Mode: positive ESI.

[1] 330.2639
abundant (> 40 %): 170.118 [C9H16NO2+],188.128 [C9H18NO3+],209.118,109.101 [C8H13+],158.154 [C9H20NO+]
less abundant (10–40 %): 295.190,149.060 [C9H9O2+],67.055 [C5H7+],312.253 [C18H34NO3+ (loss of H2O)],81.070 [C6H9+]
Annotation: Ion C18H36NO4+, likely [M+H]+ of C18H35NO4; structure open. Eluted at 224 s.

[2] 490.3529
abundant (> 40 %): 430.332 [C27H44NO3+ (loss of C2H4O2)],273.221 [C19H29O+],490.353 [C29H48NO5+ precursor]
less abundant (10–40 %): 431.335,161.132 [C12H17+],383.295 [C26H39O2+],255.211 [C19H27+],412.321 [C27H42NO2+ (loss of C2H6O3)],70.065 [C4H8N+],121.065 [C8H9O+]
Annotation: Ion formula C29H48NO5+; adduct and structure open. Class: Steroids and steroid derivatives. Eluted at 227 s.

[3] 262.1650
abundant (> 40 %): 227.128 [C12H19O4+ (loss of H2O + NH3)],191.107 [C12H15O2+ (loss of H9NO3)],181.123 [C11H17O2+ (loss of CH7NO3)],209.118 [C12H17O3+ (loss of 2 H2O + NH3)],163.112 [C11H15O+ (loss of CH9NO4)]
less abundant (10–40 %): 111.044 [C6H7O2+],153.128 [C10H17O+],228.131,109.101 [C8H13+],192.110
Annotation: Ion C12H24NO5+, likely [M+NH4]+ of C12H20O5; structure open. Eluted at 193 s.
Structure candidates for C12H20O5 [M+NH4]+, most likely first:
- 4-Oxododecanedioic acid, O=C(O)CCCCCCCC(=O)CCC(=O)O 30%
- 6-Oxododecanedioic acid, O=C(O)CCCCCC(=O)CCCCC(=O)O 4%
- other 66%

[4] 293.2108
abundant (> 40 %): 107.086 [C8H11+],127.112 [C8H15O+],125.096 [C8H13O+],123.081 [C8H11O+],95.086 [C7H11+],105.070 [C8H9+],189.128 [C13H17O+],71.049 [C4H7O+],193.159 [C13H21O+],175.148 [C13H19+]
Annotation: Ion formula C18H29O3+; adduct and structure open. Eluted at 209 s.

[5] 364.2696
abundant (> 40 %): 293.211 [C18H29O3+ (loss of H9NO3)],275.201 [C18H27O2+ (loss of H11NO4)]
less abundant (10–40 %): 311.222 [C18H31O4+ (loss of 2 H2O + NH3)],95.086 [C7H11+],294.214,81.070 [C6H9+],121.101 [C9H13+],109.101 [C8H13+],257.190,93.070 [C7H9+]
Annotation: Ion C18H38NO6+, likely [M+NH4]+ of C18H34O6; structure open. Class: Fatty Acyls. Eluted at 226 s.
Structure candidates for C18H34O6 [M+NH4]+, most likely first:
- Phloionic acid, O=C(O)CCCCCCCC(O)C(O)CCCCCCCC(=O)O 46%
- other 54%

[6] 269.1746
abundant (> 40 %): 183.102 [C10H15O3+ (loss of C5H10O)],225.102,233.154 [C15H21O2+ (loss of 2 H2O)],123.081 [C8H11O+]
less abundant (10–40 %): 127.112 [C8H15O+],137.097 [C9H13O+],119.086 [C9H11+],95.086 [C7H11+],109.101 [C8H13+],165.091 [C10H13O2+]
Annotation: Ion formula C15H25O4+; adduct and structure open. Eluted at 200 s.

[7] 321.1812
abundant (> 40 %): 168.102 [C9H14NO2+],150.092 [C9H12NO+],108.081 [C7H10N+],178.087 [C10H12NO2+],126.092 [C7H12NO+]
less abundant (10–40 %): 275.176 [C16H23N2O2+ (loss of CH2O2)],196.097 [C10H14NO3+],303.170 [C17H23N2O3+ (loss of H2O)],136.076 [C8H10NO+],83.086 [C6H11+]
Annotation: Ion formula C17H25N2O4+; adduct and structure open. Eluted at 198 s.

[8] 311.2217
abundant (> 40 %): 125.096 [C8H13O+],107.086 [C8H11+],127.112 [C8H15O+],123.081 [C8H11O+],99.044 [C5H7O2+],155.107 [C9H15O2+],95.086 [C7H11+],189.128,275.201 [C18H27O2+ (loss of 2 H2O)],71.049 [C4H7O+]
Annotation: Ion formula C18H31O4+; adduct and structure open. Eluted at 196 s.

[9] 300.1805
abundant (> 40 %): 265.144 [C15H21O4+ (loss of H2O + NH3)],132.029,183.102 [C10H15O3+],223.133 [C13H19O3+ (loss of C2H7NO2)],148.076,99.044 [C5H7O2+],255.113,207.102 [C12H15O3+ (loss of C3H11NO2)],188.092 [C8H14NO4+],247.133 [C15H19O3+ (loss of 2 H2O + NH3)]
Annotation: Ion formula C15H26NO5+; adduct and structure open. Eluted at 198 s.

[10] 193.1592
abundant (> 40 %): 135.117 [C10H15+ (loss of C3H6O)]
less abundant (10–40 %): 175.148 [C13H19+ (loss of H2O)],133.101 [C10H13+ (loss of C3H8O)],107.086 [C8H11+ (loss of C5H10O)],119.086 [C9H11+ (loss of C4H10O)],93.070 [C7H9+],193.159 [C13H21O+ precursor],136.120
low abundance (≤ 10 %): 176.152,95.086 [C7H11+ (loss of C6H10O)]
Annotation: Ion C13H21O+, likely [M+H]+ of C13H20O; structure open. Eluted at 221 s.
Structure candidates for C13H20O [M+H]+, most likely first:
- Ionone, CC(=O)C=CC1C(C)=CCCC1(C)C 10%
- 1-(3-methyl-6-prop-1-en-2-ylcyclohex-2-en-1-yl)propan-2-one, C=C(C)C1CCC(C)=CC1CC(C)=O 5%
- pseudoionone, CC(=O)C=CC=C(C)CCC=C(C)C 4%
- other 81%

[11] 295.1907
abundant (> 40 %): 209.118 [C12H17O3+ (loss of C5H10O)]
less abundant (10–40 %): 95.086 [C7H11+],93.070 [C7H9+],125.060 [C7H9O2+],107.086 [C8H11+],295.189 [C17H27O4+ precursor],121.101 [C9H13+],127.112 [C8H15O+],277.180 [C17H25O3+ (loss of H2O)],81.070 [C6H9+]
Annotation: Ion formula C17H27O4+; adduct and structure open. Eluted at 220 s.

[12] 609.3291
abundant (> 40 %): 466.234 [C26H32N3O5+],359.160 [C19H23N2O5+],467.240,343.165 [C19H23N2O4+]
less abundant (10–40 %): 360.165,299.139 [C17H19N2O3+],180.102 [C10H14NO2+],344.173 [C19H24N2O4+•],331.165 [C18H23N2O4+],70.065 [C4H8N+]
Annotation: Ion C33H45N4O7+, likely [M+H]+ of C33H44N4O7; structure open. Class: Tetrapyrroles and derivatives. Eluted at 192 s.

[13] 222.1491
abundant (> 40 %): 204.139 [C13H18NO+ (loss of H2O)],222.149 [C13H20NO2+ precursor],141.959
less abundant (10–40 %): 113.964,123.081 [C8H11O+ (loss of C5H9NO)],134.097 [C9H12N+ (loss of C4H8O2)],205.123 [C13H17O2+ (loss of NH3)],137.097 [C9H13O+ (loss of C4H7NO)],95.086 [C7H11+],159.969
Annotation: Ion formula C13H20NO2+; adduct and structure open. Eluted at 217 s.

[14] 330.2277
abundant (> 40 %): 158.154 [C9H20NO+],209.117
less abundant (10–40 %): 295.190 [C17H27O4+ (loss of H2O + NH3)],144.139,184.134 [C10H18NO2+],81.070 [C6H9+],295.227,149.060 [C9H9O2+]
low abundance (≤ 10 %): 121.101 [C9H13+],159.157
Annotation: Ion formula C17H32NO5+; adduct and structure open. Eluted at 219 s.

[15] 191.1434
abundant (> 40 %): 133.102 [C10H13+ (loss of C3H6O)],145.101 [C11H13+ (loss of C2H6O)],173.133 [C13H17+ (loss of H2O)]
less abundant (10–40 %): 109.065 [C7H9O+ (loss of C6H10)],105.070 [C8H9+ (loss of C5H10O)],191.144 [C13H19O+ precursor],147.117 [C11H15+ (loss of C2H4O)],131.086 [C10H11+ (loss of C3H8O)],119.086 [C9H11+ (loss of C4H8O)],135.081 [C9H11O+ (loss of C4H8)]
Annotation: Ion formula C13H19O+; adduct and structure open. Eluted at 199 s.

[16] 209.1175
abundant (> 40 %): 149.060 [C9H9O2+ (loss of C3H8O)],135.117 [C10H15+ (loss of C2H2O3)],95.086 [C7H11+],163.112 [C11H15O+ (loss of CH2O2)],105.034 [C7H5O+],93.070 [C7H9+],107.086 [C8H11+],145.101 [C11H13+ (loss of CH2O2 + H2O)]
less abundant (10–40 %): 79.054 [C6H7+],133.101 [C10H13+ (loss of C2H4O3)]
Annotation: Ion formula C12H17O3+; adduct and structure open. Eluted at 213 s.

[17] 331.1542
abundant (> 40 %): 151.076 [C9H11O2+],149.060 [C9H9O2+],209.105,137.060 [C8H9O2+],210.113
less abundant (10–40 %): 255.113,283.108,125.096 [C8H13O+],301.155,107.086 [C8H11+]
Annotation: Ion formula C19H23O5+; adduct and structure open. Eluted at 196 s.

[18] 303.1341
abundant (> 40 %): 257.128 [C15H17N2O2+ (loss of CH2O2)],285.123 [C16H17N2O3+ (loss of H2O)],180.102 [C10H14NO2+]
less abundant (10–40 %): 132.029 [C4H6NO4+],243.113 [C14H15N2O2+ (loss of C2H4O2)],229.134 [C14H17N2O+ (loss of C2H2O3)],258.132,303.134 [C16H19N2O4+ precursor],286.127
low abundance (≤ 10 %): 124.076 [C7H10NO+]
Annotation: Ion formula C16H19N2O4+; adduct and structure open. Eluted at 194 s.

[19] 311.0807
abundant (> 40 %): 311.081 [C12H15N4O4S+ precursor],156.077 [C6H10N3O2+],156.011 [C6H6NO2S+],108.044 [C6H6NO+]
less abundant (10–40 %): 92.049 [C6H6N+],245.103 [C12H13N4O2+ (loss of H2O2S)],218.023 [C6H8N3O4S+ (loss of C6H7N)]
low abundance (≤ 10 %): 157.080,155.069,157.015
Annotation: [M+H]+, C12H14N4O4S, COc1cc(NS(=O)(=O)c2ccc(N)cc2)nc(OC)n1, Sulfadimethoxine [level 2] The spectrum does not separate it from Sulfadoxine (COc1ncnc(NS(=O)(=O)c2ccc(N)cc2)c1OC). Compound class: Benzenoids / Benzene and substituted derivatives. Eluted at 202 s.

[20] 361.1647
abundant (> 40 %): 181.086 [C10H13O3+],291.196,125.096 [C8H13O+],189.091 [C12H13O2+],59.050 [C3H7O+],107.086 [C8H11+],167.070 [C9H11O3+],309.206,99.044 [C5H7O2+],109.065 [C7H9O+]
Annotation: Ion formula C20H25O6+; adduct and structure open. Eluted at 194 s.

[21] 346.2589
abundant (> 40 %): 125.096 [C8H13O+],311.222 [C18H31O4+ (loss of H2O + NH3)],293.211 [C18H29O3+ (loss of 2 H2O + NH3)],155.107 [C9H15O2+],275.201 [C18H27O2+ (loss of H9NO3)],211.170 [C13H23O2+],127.112 [C8H15O+]
less abundant (10–40 %): 193.159,246.128,123.081 [C8H11O+]
Annotation: Ion C18H36NO5+, likely [M+NH4]+ of C18H32O5; structure open. Eluted at 214 s.

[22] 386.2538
abundant (> 40 %): 351.216 [C20H31O5+ (loss of H2O + NH3)],99.044 [C5H7O2+],333.207 [C20H29O4+ (loss of 2 H2O + NH3)],183.102 [C10H15O3+]
less abundant (10–40 %): 125.096 [C8H13O+],293.175 [C17H25O4+ (loss of C3H11NO2)],121.101 [C9H13+],107.086 [C8H11+],81.070 [C6H9+],209.118 [C12H17O3+]
Annotation: Ion C20H36NO6+, likely [M+NH4]+ of C20H32O6; structure open. Eluted at 225 s.

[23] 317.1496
abundant (> 40 %): 229.134 [C14H17N2O+ (loss of C3H4O3)],257.129 [C15H17N2O2+ (loss of C2H4O2)],289.155 [C16H21N2O3+ (loss of CO)]
less abundant (10–40 %): 271.144 [C16H19N2O2+ (loss of CH2O2)],299.139 [C17H19N2O3+ (loss of H2O)],230.137,317.149 [C17H21N2O4+ precursor],95.086 [C7H11+],255.149 [C16H19N2O+ (loss of CH2O3)]
low abundance (≤ 10 %): 258.132
Annotation: Ion C17H21N2O4+, likely [M+H]+ of C17H20N2O4; structure open. Class: Tetrapyrroles and derivatives. Eluted at 227 s.
Structure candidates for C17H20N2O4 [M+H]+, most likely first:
- CCC1=C(C)C(=O)NC1=Cc1[nH]c(C=O)c(CCC(=O)O)c1C (in silico) 11%
- CCC1=C(C)C(=Cc2[nH]c(C=O)c(CCC(=O)O)c2C)NC1=O (in silico) 5%
- other 84%

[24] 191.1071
abundant (> 40 %): 133.102 [C10H13+ (loss of C2H2O2)],191.107 [C12H15O2+ precursor],163.112 [C11H15O+ (loss of CO)],145.101 [C11H13+ (loss of CH2O2)],131.086 [C10H11+ (loss of C2H4O2)],173.096 [C12H13O+ (loss of H2O)]
less abundant (10–40 %): 107.086 [C8H11+ (loss of C4H4O2)],105.070 [C8H9+ (loss of C4H6O2)],173.133,119.086 [C9H11+ (loss of C3H4O2)]
Annotation: Ion formula C12H15O2+; adduct and structure open. May be an in-source fragment. Eluted at 194 s.

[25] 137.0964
abundant (> 40 %): 137.096 [C9H13O+ precursor]
less abundant (10–40 %): 95.086 [C7H11+ (loss of C2H2O)],109.101 [C8H13+ (loss of CO)],113.964,93.070 [C7H9+ (loss of C2H4O)],81.070 [C6H9+ (loss of C3H4O)],128.951,67.055 [C5H7+ (loss of C4H6O)],122.073 [C8H10O+•],91.054 [C7H7+ (loss of C2H6O)]
Annotation: Ion formula C9H13O+; adduct and structure open. Eluted at 209 s.

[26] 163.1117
abundant (> 40 %): 105.034 [C7H5O+ (loss of C4H10)],163.112 [C11H15O+ precursor],89.060,119.049 [C8H7O+ (loss of C3H8)],57.070 [C4H9+],107.086 [C8H11+ (loss of C3H4O)],139.983,93.070 [C7H9+ (loss of C4H6O)]
less abundant (10–40 %): 55.055 [C4H7+],117.070 [C9H9+ (loss of C2H6O)]
Annotation: Ion formula C11H15O+; adduct and structure open. Eluted at 214 s.

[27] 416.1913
abundant (> 40 %): 149.060 [C9H9O2+]
less abundant (10–40 %): 86.097,89.060 [C4H9O2+],99.044 [C5H7O2+],193.086 [C11H13O3+],150.063
low abundance (≤ 10 %): 105.034 [C7H5O+],245.186,145.050 [C6H9O4+],256.191 [C14H26NO3+]
Annotation: Ion formula C19H30NO9+; adduct and structure open. Class: Benzene and substituted derivatives. Eluted at 226 s.

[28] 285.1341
abundant (> 40 %): 207.102 [C12H15O3+ (loss of C2H6O3)],249.112 [C14H17O4+ (loss of 2 H2O)]
less abundant (10–40 %): 165.055 [C9H9O3+],167.070 [C9H11O3+],149.096 [C10H13O+],267.123 [C14H19O5+ (loss of H2O)],203.107 [C13H15O2+ (loss of CH6O4)],95.086 [C7H11+],81.070 [C6H9+],221.117 [C13H17O3+ (loss of CH2O2 + H2O)]
Annotation: Ion C14H21O6+, likely [M+H]+ of C14H20O6; structure open. Eluted at 197 s.
Structure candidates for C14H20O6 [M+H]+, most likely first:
- Cc1c(CCCC(C)O)oc(CCC(=O)O)c1C(=O)O 20%
- other 80%

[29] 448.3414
abundant (> 40 %): 430.332 [C27H44NO3+ (loss of H2O)]
less abundant (10–40 %): 431.335,273.221 [C19H29O+],448.342 [C27H46NO4+ precursor],128.071 [C6H10NO2+],161.132 [C12H17+],255.211 [C19H27+]
low abundance (≤ 10 %): 100.076 [C5H10NO+],383.295 [C26H39O2+ (loss of CH7NO2)],274.224
Annotation: Ion formula C27H46NO4+; adduct and structure open. Class: Steroids and steroid derivatives. Eluted at 206 s.

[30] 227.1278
abundant (> 40 %): 227.128 [C12H19O4+ precursor],163.112 [C11H15O+ (loss of CH2O2 + H2O)],135.117 [C10H15+ (loss of C2H4O4)]
less abundant (10–40 %): 95.086 [C7H11+],145.101 [C11H13+ (loss of CH6O4)],107.086 [C8H11+],93.070 [C7H9+],181.122 [C11H17O2+ (loss of CH2O2)],209.117 [C12H17O3+ (loss of H2O)],121.101 [C9H13+]
Annotation: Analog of Dodecanedioic acid (O=C(O)CCCCCCCCCCC(=O)O); mass difference -4.0313, -H4. Ion C12H19O4+, neutral C12H18O4. The scaffold is a hypothesis. Eluted at 213 s.

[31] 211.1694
abundant (> 40 %): 109.101 [C8H13+],135.117 [C10H15+ (loss of C3H8O2)],149.060
less abundant (10–40 %): 105.034,95.086 [C7H11+],175.148 [C13H19+ (loss of 2 H2O)],119.086,133.101 [C10H13+ (loss of C3H10O2)],107.086 [C8H11+],193.159 [C13H21O+ (loss of H2O)]
Annotation: Ion C13H23O2+, likely [M+H]+ of C13H22O2; structure open. Eluted at 205 s.

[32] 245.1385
abundant (> 40 %): 143.107 [C8H15O2+],191.107 [C12H15O2+ (loss of 3 H2O)],181.123 [C11H17O2+ (loss of CH2O2 + H2O)],163.112 [C11H15O+ (loss of CH6O4)],111.044 [C6H7O2+],227.128 [C12H19O4+ (loss of H2O)]
less abundant (10–40 %): 125.096 [C8H13O+],153.128 [C10H17O+ (loss of C2H4O4)],135.117 [C10H15+],107.086 [C8H11+]
Annotation: Ion C12H21O5+, likely [M+H]+ of C12H20O5; structure open. Eluted at 194 s.

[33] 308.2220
abundant (> 40 %): 308.222 [C18H30NO3+ precursor]
less abundant (10–40 %): 290.211 [C18H28NO2+ (loss of H2O)]
low abundance (≤ 10 %): 291.215,262.217 [C17H28NO+ (loss of CH2O2)],123.081 [C8H11O+],292.228,125.096 [C8H13O+],107.086 [C8H11+],291.196 [C18H27O3+ (loss of NH3)],99.044 [C5H7O2+]
Annotation: Ion formula C18H30NO3+; adduct and structure open. Eluted at 210 s.

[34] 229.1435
abundant (> 40 %): 147.117 [C11H15+ (loss of CH6O4)],229.144 [C12H21O4+ precursor],165.128 [C11H17O+ (loss of CH2O2 + H2O)]
less abundant (10–40 %): 81.070 [C6H9+],149.060,123.117 [C9H15+],119.086 [C9H11+],175.112 [C12H15O+ (loss of 3 H2O)],211.133,195.138
Annotation: Level 3: C12H20O4 | [M+H]+ | FA 12:2;O2 or isomer. (fatty acid). Eluted at 220 s.

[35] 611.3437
abundant (> 40 %): 344.173 [C19H24N2O4+•],468.250 [C26H34N3O5+],180.102 [C10H14NO2+],343.165 [C19H23N2O4+]
less abundant (10–40 %): 301.155 [C17H21N2O3+],86.097 [C5H12N+],70.065 [C4H8N+],345.177,126.092 [C7H12NO+],166.086 [C9H12NO2+]
Annotation: Ion C33H47N4O7+, likely [M+H]+ of C33H46N4O7; structure open. Class: Tetrapyrroles and derivatives. Eluted at 196 s.

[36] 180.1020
abundant (> 40 %): 180.102 [C10H14NO2+ precursor]
less abundant (10–40 %): 123.081 [C8H11O+ (loss of C2H3NO)],111.968,163.112,135.117,93.070 [C7H9+ (loss of C3H5NO2)],95.086 [C7H11+ (loss of C3H3NO2)],135.081 [C9H11O+ (loss of CH3NO)],107.086 [C8H11+ (loss of C2H3NO2)],121.101 [C9H13+ (loss of CHNO2)]
Annotation: Ion formula C10H14NO2+; adduct and structure open. Eluted at 211 s.

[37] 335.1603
abundant (> 40 %): 257.129 [C15H17N2O2+ (loss of C2H6O3)],303.134 [C16H19N2O4+ (loss of CH4O)]
less abundant (10–40 %): 258.132,210.113 [C11H16NO3+],285.124 [C16H17N2O3+ (loss of CH6O2)],229.134 [C14H17N2O+],304.137,166.086 [C9H12NO2+]
low abundance (≤ 10 %): 317.150 [C17H21N2O4+ (loss of H2O)],176.071 [C10H10NO2+]
Annotation: Ion C17H23N2O5+, likely [M+H]+ of C17H22N2O5; structure open. Eluted at 193 s.

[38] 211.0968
abundant (> 40 %): 149.060 [C9H9O2+ (loss of C2H6O2)],105.034 [C7H5O+]
less abundant (10–40 %): 150.063
low abundance (≤ 10 %): 106.037
Annotation: Ion C11H15O4+, likely [M+H]+ of C11H14O4; structure open. Class: Benzene and substituted derivatives. Eluted at 193 s.
Structure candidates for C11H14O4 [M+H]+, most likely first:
- 2-(2-Hydroxyethoxy)ethyl benzoate, O=C(OCCOCCO)c1ccccc1 60%
- other 40%

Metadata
Source: Homo sapiens
Mass spectrometer: Q Exactive
Study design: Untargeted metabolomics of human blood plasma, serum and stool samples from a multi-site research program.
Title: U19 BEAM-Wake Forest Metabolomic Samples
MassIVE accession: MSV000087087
